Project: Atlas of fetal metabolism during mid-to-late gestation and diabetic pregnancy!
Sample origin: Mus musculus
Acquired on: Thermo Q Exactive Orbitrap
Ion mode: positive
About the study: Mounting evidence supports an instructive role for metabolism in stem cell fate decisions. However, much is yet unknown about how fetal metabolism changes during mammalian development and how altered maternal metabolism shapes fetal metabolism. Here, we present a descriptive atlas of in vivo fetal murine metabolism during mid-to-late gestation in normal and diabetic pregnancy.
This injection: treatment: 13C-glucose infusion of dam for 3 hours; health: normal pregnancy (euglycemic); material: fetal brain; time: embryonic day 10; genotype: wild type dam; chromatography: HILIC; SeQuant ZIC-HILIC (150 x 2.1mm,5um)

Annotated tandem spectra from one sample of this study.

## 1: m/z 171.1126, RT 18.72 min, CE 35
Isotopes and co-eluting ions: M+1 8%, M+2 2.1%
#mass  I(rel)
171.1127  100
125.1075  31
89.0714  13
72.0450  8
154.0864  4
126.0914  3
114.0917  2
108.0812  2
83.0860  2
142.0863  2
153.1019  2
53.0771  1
Ion formula C8H15N2O2+; adduct and structure open.
Assigned peaks: 171.1127: precursor; 154.0864: C8H12NO2+ (NH3 lost); 153.1019: C8H13N2O+ (H2O lost); 142.0863: C7H12NO2+ (CH3N lost); 126.0914: C7H12NO+ (CH3NO lost); 125.1075: C7H13N2+ (CH2O2 lost); 114.0917: C6H12NO+ (C2H3NO lost); 108.0812: C7H10N+ (CH5NO2 lost); 89.0714: C3H9N2O+ (C5H6O lost); 83.0860: C6H11+ (C2H4N2O2 lost); 72.0450: C3H6NO+ (C5H9NO lost)
Chance of each structure for C8H14N2O2 [M+H]+: 10% 1,5-diazecane-2,6-dione, O=C1CCCCNC(=O)CCN1; 90% something else

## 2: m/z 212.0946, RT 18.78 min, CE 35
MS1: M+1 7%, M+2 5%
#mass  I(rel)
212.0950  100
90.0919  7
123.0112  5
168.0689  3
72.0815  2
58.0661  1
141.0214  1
Ion formula C7H18NO4S+; adduct and structure open. Class: Organic sulfonic acids and derivatives.
Assigned peaks: 212.0950: precursor; 168.0689: C5H14NO3S+ (C2H4O lost); 141.0214: C3H9O4S+ (C4H9N lost); 123.0112: C3H7O3S+ (C4H11NO lost); 90.0919: C4H12NO+; 72.0815: C4H10N+; 58.0661: C3H8N+

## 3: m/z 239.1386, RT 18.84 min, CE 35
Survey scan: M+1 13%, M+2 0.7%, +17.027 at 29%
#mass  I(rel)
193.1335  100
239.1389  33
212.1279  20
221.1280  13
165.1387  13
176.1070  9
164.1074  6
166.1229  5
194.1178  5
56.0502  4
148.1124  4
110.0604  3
Ion formula C12H19N2O3+; adduct and structure open. Class: Carboxylic acids and derivatives.
Assigned peaks: 239.1389: precursor; 221.1280: C12H17N2O2+ (H2O lost); 212.1279: C11H18NO3+ (HCN lost); 194.1178: C11H16NO2+ (CH3NO lost); 193.1335: C11H17N2O+ (CH2O2 lost); 176.1070: C11H14NO+ (CH5NO2 lost); 166.1229: C10H16NO+ (C2H3NO2 lost); 165.1387: C10H17N2+ (C2H2O3 lost); 164.1074: C10H14NO+ (C2H5NO2 lost); 148.1124: C10H14N+ (C2H5NO3 lost); 56.0502: C3H6N+
Chance of each structure for C12H18N2O3 [M+H]+: 4% O=C(O)C1C2CNCC(C2)C2CCCC(=O)N21; 4% 2-amino-6-(2-formyl-5-methylpyrrol-1-yl)hexanoic acid, Cc1ccc(C=O)n1CCCCC(N)C(=O)O (in silico); 3% O=C(O)C1CC2(CN1)CC1(CCCC1)NC2=O; 89% something else

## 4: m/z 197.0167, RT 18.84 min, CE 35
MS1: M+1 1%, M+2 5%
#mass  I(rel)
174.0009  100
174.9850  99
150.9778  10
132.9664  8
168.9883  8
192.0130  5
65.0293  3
Not annotated.

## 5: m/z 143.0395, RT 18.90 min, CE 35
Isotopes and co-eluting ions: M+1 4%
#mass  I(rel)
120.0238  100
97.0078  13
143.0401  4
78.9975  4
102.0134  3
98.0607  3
Not annotated.

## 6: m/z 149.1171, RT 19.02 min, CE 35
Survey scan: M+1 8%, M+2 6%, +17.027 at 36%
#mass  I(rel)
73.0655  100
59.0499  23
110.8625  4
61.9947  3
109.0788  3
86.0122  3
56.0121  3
Ion formula C7H17O3+; adduct and structure open. Class: Organooxygen compounds.
Assigned peaks: 73.0655: C4H9O+ (C3H8O2 lost); 59.0499: C3H7O+ (C4H10O2 lost)

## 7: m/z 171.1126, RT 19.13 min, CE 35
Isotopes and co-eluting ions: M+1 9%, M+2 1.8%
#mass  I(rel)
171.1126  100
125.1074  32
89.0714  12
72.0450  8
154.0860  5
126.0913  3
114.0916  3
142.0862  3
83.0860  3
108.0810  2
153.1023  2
Ion formula C8H15N2O2+; adduct and structure open.
Assigned peaks: 171.1126: precursor; 154.0860: C8H12NO2+ (NH3 lost); 153.1023: C8H13N2O+ (H2O lost); 142.0862: C7H12NO2+ (CH3N lost); 126.0913: C7H12NO+ (CH3NO lost); 125.1074: C7H13N2+ (CH2O2 lost); 114.0916: C6H12NO+ (C2H3NO lost); 108.0810: C7H10N+ (CH5NO2 lost); 89.0714: C3H9N2O+ (C5H6O lost); 83.0860: C6H11+ (C2H4N2O2 lost); 72.0450: C3H6NO+ (C5H9NO lost)
Chance of each structure for C8H14N2O2 [M+H]+: 10% 1,5-diazecane-2,6-dione, O=C1CCCCNC(=O)CCN1; 90% something else

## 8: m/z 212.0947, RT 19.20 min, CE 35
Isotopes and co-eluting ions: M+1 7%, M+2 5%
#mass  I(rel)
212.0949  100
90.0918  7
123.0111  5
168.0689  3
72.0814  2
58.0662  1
Ion formula C7H18NO4S+; adduct and structure open. Class: Organic sulfonic acids and derivatives.
Assigned peaks: 212.0949: precursor; 168.0689: C5H14NO3S+ (C2H4O lost); 123.0111: C3H7O3S+ (C4H11NO lost); 90.0918: C4H12NO+; 72.0814: C4H10N+; 58.0662: C3H8N+
